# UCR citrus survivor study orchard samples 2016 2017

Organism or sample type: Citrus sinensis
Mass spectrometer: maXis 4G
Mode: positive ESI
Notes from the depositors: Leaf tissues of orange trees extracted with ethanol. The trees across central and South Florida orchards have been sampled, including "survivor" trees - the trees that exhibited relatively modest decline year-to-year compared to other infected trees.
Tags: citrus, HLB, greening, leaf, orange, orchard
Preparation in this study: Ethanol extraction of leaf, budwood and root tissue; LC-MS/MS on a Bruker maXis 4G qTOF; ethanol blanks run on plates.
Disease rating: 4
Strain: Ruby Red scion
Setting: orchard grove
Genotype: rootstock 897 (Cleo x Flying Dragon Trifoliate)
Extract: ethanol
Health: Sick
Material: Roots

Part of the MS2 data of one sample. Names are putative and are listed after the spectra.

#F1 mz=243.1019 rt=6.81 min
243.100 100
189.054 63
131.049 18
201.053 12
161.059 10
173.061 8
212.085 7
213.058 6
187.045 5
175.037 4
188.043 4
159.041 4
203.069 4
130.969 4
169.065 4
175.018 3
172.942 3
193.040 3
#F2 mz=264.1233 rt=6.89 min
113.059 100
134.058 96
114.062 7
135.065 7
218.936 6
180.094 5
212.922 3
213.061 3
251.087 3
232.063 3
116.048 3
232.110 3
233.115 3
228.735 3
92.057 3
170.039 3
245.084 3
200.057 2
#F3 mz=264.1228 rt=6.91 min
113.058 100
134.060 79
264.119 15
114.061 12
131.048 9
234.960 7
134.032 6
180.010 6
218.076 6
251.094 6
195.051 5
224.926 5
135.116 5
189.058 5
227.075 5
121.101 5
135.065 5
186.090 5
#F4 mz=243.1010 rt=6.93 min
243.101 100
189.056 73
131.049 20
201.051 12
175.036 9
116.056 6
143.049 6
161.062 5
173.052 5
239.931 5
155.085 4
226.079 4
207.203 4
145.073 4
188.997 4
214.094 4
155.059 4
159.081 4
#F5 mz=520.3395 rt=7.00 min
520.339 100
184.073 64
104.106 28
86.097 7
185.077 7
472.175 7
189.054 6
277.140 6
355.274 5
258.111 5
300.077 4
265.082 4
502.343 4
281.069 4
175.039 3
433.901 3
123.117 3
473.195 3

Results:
F1 (243.1019): The ion is C15H15O3+.
F2 (264.1233): The ion is C14H18NO4+.
F3 (264.1228): Fragment formulas: 186.090 C12H12NO+, 135.116 C10H15+, 134.060 C8H8NO+, 131.048 C9H7O+, 121.101 C9H13+, 113.058 C6H9O2+. The ion is C14H18NO4+. Estimated probability 0.91.
F4 (243.1010): Fragments: 189.056 C11H9O3+, 159.081 C11H11O+, 155.085 C12H11+, 143.049 C10H7O+, 131.049 C9H7O+. The ion is C15H15O3+. Estimated probability 0.99.
Structure candidates for C15H16O4 [M+H-H2O]+, most likely first: Auraptenol, C=C(C)C(O)Cc1c(OC)ccc2ccc(=O)oc12 (10%); not listed (90%)
F5 (520.3395): lysophosphatidylcholine; LPC 18:2; C26H50NO7P; [M+H]+.
